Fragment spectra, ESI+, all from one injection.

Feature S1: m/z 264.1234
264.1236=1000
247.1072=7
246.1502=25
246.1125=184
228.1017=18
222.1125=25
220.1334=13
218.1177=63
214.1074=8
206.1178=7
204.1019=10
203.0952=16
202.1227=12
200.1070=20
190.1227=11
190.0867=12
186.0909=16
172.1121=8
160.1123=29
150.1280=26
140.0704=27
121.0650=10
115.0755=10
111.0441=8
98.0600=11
Ion formula C14H18NO4+; adduct and structure open. Estimated probability 1.00. Retention time: 128 s.
Fragment ions: 98.0600: C5H8NO+ | 111.0441: C6H7O2+ | 115.0755: C6H11O2+ | 121.0650: C8H9O+ | 140.0704: C7H10NO2+ | 150.1280: C10H16N+ | 160.1123: C11H14N+ | 172.1121: C12H14N+ | 186.0909: C12H12NO+ | 190.0867: C11H12NO2+ | 190.1227: C12H16NO+ | 200.1070: C13H14NO+ | 202.1227: C13H16NO+ | 204.1019: C12H14NO2+ | 206.1178: C12H16NO2+ | 214.1074: C10H16NO4+ | 218.1177: C13H16NO2+ | 220.1334: C13H18NO2+ | 222.1125: C12H16NO3+ | 228.1017: C14H14NO2+ | 246.1125: C14H16NO3+ | 264.1236: C14H18NO4+ (precursor)

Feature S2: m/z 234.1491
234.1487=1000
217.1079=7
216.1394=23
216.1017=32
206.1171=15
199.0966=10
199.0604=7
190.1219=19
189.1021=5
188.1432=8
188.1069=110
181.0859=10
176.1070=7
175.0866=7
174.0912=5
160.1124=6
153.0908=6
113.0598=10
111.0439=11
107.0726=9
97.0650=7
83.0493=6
Ion formula C14H20NO2+; adduct and structure open. Estimated probability 0.99. Retention time: 126 s.
Fragment ions: 83.0493: C5H7O+ | 97.0650: C6H9O+ | 111.0439: C6H7O2+ | 113.0598: C6H9O2+ | 153.0908: C9H13O2+ | 160.1124: C11H14N+ | 174.0912: C11H12NO+ | 176.1070: C11H14NO+ | 188.1069: C12H14NO+ | 188.1432: C13H18N+ | 190.1219: C12H16NO+ | 206.1171: C12H16NO2+ | 216.1394: C14H18NO+ | 234.1487: C14H20NO2+ (precursor)

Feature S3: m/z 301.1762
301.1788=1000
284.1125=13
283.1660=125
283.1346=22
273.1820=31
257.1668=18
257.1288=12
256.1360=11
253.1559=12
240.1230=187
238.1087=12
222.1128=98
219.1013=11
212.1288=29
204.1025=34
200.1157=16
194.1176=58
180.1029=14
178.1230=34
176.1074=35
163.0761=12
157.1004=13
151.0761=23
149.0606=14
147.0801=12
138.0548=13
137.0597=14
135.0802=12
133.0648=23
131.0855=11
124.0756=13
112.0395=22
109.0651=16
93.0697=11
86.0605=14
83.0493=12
Not annotated. Retention time: 126 s.

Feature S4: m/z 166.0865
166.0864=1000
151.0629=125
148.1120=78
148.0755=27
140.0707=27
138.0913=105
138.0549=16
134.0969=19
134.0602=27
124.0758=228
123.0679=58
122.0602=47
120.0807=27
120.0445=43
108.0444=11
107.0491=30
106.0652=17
Ion formula C9H12NO2+; adduct and structure open. Estimated probability 1.00. Retention time: 124 s.
Fragment ions: 106.0652: C7H8N+ | 107.0491: C7H7O+ | 108.0444: C6H6NO+ | 120.0445: C7H6NO+ | 120.0807: C8H10N+ | 122.0602: C7H8NO+ | 123.0679: C7H9NO+• | 124.0758: C7H10NO+ | 134.0602: C8H8NO+ | 138.0549: C7H8NO2+ | 138.0913: C8H12NO+ | 140.0707: C7H10NO2+ | 148.0755: C9H10NO+ | 151.0629: C8H9NO2+• | 166.0864: C9H12NO2+ (precursor)

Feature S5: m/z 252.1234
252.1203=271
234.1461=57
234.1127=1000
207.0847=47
C13H18NO4+; most likely C13H17NO4 as [M+H]+. No structure assigned. Estimated probability 0.94. Retention time: 111 s.
Fragment ions: 234.1127: C13H16NO3+ | 252.1203: C13H18NO4+ (precursor)

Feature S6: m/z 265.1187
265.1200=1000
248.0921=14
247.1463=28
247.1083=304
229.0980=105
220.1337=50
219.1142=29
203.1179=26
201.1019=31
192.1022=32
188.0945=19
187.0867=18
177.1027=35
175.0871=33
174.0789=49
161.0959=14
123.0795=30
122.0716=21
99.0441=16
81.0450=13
Ion formula C13H17N2O4+; adduct and structure open. Estimated probability 1.00. Retention time: 106 s.
Fragment ions: 81.0450: C4H5N2+ | 99.0441: C5H7O2+ | 161.0959: C11H13O+ | 174.0789: C10H10N2O+• | 175.0871: C10H11N2O+ | 177.1027: C10H13N2O+ | 187.0867: C11H11N2O+ | 192.1022: C11H14NO2+ | 201.1019: C12H13N2O+ | 203.1179: C12H15N2O+ | 229.0980: C13H13N2O2+ | 247.1083: C13H15N2O3+ | 248.0921: C13H14NO4+ | 265.1200: C13H17N2O4+ (precursor)

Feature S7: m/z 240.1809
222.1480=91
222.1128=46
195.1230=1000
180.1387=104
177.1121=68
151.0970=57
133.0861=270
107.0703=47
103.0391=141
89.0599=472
C10H26NO5+; most likely C10H22O5 as [M+NH4]+. No structure assigned. Likely class: Organooxygen compounds. Estimated probability 0.92. Retention time: 113 s.
Possible structures for C10H22O5 [M+NH4]+ (probability): 3,6,9,12-Tetraoxatetradecan-1-ol, CCOCCOCCOCCOCCO 0.43 | other 0.57
Fragment ions: 89.0599: C4H9O2+ | 103.0391: C4H7O3+ | 107.0703: C4H11O3+ | 151.0970: C6H15O4+ | 177.1121: C8H17O4+ | 195.1230: C8H19O5+

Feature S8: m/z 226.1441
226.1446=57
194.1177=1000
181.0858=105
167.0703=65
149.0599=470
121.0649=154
C12H20NO3+; most likely C12H19NO3 as [M+H]+. No structure assigned. Estimated probability 0.93. Retention time: 116 s.
Fragment ions: 121.0649: C8H9O+ | 149.0599: C9H9O2+ | 167.0703: C9H11O3+ | 181.0858: C10H13O3+ | 194.1177: C11H16NO2+ | 226.1446: C12H20NO3+ (precursor)

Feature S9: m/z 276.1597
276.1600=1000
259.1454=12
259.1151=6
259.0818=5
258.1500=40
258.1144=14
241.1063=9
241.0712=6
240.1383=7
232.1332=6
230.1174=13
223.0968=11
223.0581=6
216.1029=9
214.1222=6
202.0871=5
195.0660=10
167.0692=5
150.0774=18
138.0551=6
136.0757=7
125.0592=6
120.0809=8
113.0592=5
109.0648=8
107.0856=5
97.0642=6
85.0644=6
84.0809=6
Ion formula C16H22NO3+; adduct and structure open. Estimated probability 0.95. Retention time: 127 s.
Possible structures for C16H21NO3 [M+H]+ (probability): Annotine, CC12CC34C5CCCN3CC=CC4(O)C1CC5OC2=O 0.19 | other 0.81
Fragment ions: 84.0809: C5H10N+ | 85.0644: C5H9O+ | 97.0642: C6H9O+ | 107.0856: C8H11+ | 109.0648: C7H9O+ | 113.0592: C6H9O2+ | 120.0809: C8H10N+ | 125.0592: C7H9O2+ | 136.0757: C8H10NO+ | 138.0551: C7H8NO2+ | 202.0871: C12H12NO2+ | 214.1222: C14H16NO+ | 216.1029: C13H14NO2+ | 230.1174: C14H16NO2+ | 232.1332: C14H18NO2+ | 240.1383: C16H18NO+ | 258.1500: C16H20NO2+ | 276.1600: C16H22NO3+ (precursor)

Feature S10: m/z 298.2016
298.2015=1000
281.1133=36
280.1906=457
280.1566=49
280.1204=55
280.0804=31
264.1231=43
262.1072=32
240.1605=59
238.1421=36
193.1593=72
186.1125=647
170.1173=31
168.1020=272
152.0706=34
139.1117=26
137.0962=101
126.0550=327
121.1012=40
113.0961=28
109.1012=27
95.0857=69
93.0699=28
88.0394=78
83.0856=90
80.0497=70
Ion formula C16H28NO4+; adduct and structure open. Estimated probability 1.00. Retention time: 126 s.
Fragment ions: 80.0497: C5H6N+ | 83.0856: C6H11+ | 88.0394: C3H6NO2+ | 93.0699: C7H9+ | 95.0857: C7H11+ | 109.1012: C8H13+ | 113.0961: C7H13O+ | 121.1012: C9H13+ | 126.0550: C6H8NO2+ | 137.0962: C9H13O+ | 139.1117: C9H15O+ | 152.0706: C8H10NO2+ | 168.1020: C9H14NO2+ | 170.1173: C9H16NO2+ | 186.1125: C9H16NO3+ | 193.1593: C13H21O+ | 240.1605: C13H22NO3+ | 280.1906: C16H26NO3+ | 298.2015: C16H28NO4+ (precursor)

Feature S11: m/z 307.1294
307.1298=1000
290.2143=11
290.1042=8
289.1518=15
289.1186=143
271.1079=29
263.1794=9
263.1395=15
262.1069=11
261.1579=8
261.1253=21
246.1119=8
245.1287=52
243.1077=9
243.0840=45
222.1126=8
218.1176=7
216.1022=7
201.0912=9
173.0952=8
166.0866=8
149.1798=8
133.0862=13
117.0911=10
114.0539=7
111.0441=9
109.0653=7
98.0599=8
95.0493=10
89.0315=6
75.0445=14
Ion formula C15H19N2O5+; adduct and structure open. Estimated probability 0.98. Retention time: 104 s.
Fragment ions: 75.0445: C3H7O2+ | 95.0493: C6H7O+ | 98.0599: C5H8NO+ | 109.0653: C7H9O+ | 111.0441: C6H7O2+ | 117.0911: C6H13O2+ | 133.0862: C6H13O3+ | 166.0866: C9H12NO2+ | 201.0912: C13H13O2+ | 216.1022: C13H14NO2+ | 218.1176: C13H16NO2+ | 222.1126: C12H16NO3+ | 245.1287: C14H17N2O2+ | 246.1119: C14H16NO3+ | 262.1069: C14H16NO4+ | 263.1395: C14H19N2O3+ | 271.1079: C15H15N2O3+ | 289.1186: C15H17N2O4+ | 307.1298: C15H19N2O5+ (precursor)

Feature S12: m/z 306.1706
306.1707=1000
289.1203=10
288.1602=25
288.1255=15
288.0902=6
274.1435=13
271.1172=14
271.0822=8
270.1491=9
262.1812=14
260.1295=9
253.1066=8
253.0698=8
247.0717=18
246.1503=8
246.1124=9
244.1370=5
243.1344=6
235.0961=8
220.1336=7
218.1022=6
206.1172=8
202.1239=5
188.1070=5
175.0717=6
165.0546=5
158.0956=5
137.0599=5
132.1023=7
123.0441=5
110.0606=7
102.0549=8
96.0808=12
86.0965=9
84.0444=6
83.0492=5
Ion formula C17H24NO4+; adduct and structure open. Estimated probability 0.91. Retention time: 124 s.
Fragment ions: 83.0492: C5H7O+ | 84.0444: C4H6NO+ | 86.0965: C5H12N+ | 96.0808: C6H10N+ | 102.0549: C4H8NO2+ | 110.0606: C6H8NO+ | 123.0441: C7H7O2+ | 132.1023: C6H14NO2+ | 137.0599: C8H9O2+ | 158.0956: C11H12N+ | 165.0546: C9H9O3+ | 188.1070: C12H14NO+ | 206.1172: C12H16NO2+ | 220.1336: C13H18NO2+ | 235.0961: C13H15O4+ | 246.1124: C14H16NO3+ | 260.1295: C15H18NO3+ | 262.1812: C16H24NO2+ | 270.1491: C17H20NO2+ | 274.1435: C16H20NO3+ | 288.1602: C17H22NO3+ | 306.1707: C17H24NO4+ (precursor)

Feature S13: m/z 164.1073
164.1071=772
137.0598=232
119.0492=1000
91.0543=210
Ion formula C10H14NO+; adduct and structure open. Estimated probability 1.00. Retention time: 94 s.
Fragment ions: 91.0543: C7H7+ | 119.0492: C8H7O+ | 164.1071: C10H14NO+ (precursor)

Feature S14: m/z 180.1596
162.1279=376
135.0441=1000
No annotation. Retention time: 120 s.

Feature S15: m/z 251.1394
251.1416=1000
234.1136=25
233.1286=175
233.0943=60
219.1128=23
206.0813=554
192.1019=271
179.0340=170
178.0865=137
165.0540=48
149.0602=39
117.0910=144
No confident match or formula. Retention time: 124 s.

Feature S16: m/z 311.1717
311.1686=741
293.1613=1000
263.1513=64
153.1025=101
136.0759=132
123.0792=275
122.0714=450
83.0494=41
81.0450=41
No confident match or formula. Retention time: 114 s.

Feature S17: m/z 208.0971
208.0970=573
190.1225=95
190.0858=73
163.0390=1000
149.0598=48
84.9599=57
Ion formula C11H14NO3+; adduct and structure open. Estimated probability 0.99. Retention time: 127 s.
Fragment ions: 149.0598: C9H9O2+ | 163.0390: C9H7O3+ | 190.0858: C11H12NO2+ | 208.0970: C11H14NO3+ (precursor)

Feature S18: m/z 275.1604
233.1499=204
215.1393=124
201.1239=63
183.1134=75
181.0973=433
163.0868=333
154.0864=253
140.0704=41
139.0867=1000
Ion formula C12H23N2O5+; adduct and structure open. Estimated probability 0.95. Retention time: 110 s.
Fragment ions: 139.0867: C7H11N2O+ | 140.0704: C7H10NO2+ | 154.0864: C8H12NO2+ | 163.0868: C9H11N2O+ | 181.0973: C9H13N2O2+ | 183.1134: C9H15N2O2+ | 201.1239: C9H17N2O3+ | 215.1393: C10H19N2O3+ | 233.1499: C10H21N2O4+

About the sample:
Source given for the study: environmental samples
Acquired on: Q Exactive
Preparation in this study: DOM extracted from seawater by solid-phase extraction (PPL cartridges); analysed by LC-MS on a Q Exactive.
Sample: extract: solid-phase extraction (PPL); method: Q Exactive LC-MS; setting: coral reef; material: coral reef seawater dissolved organic matter
Data set: DOM - Curacao Coral Reef
Repository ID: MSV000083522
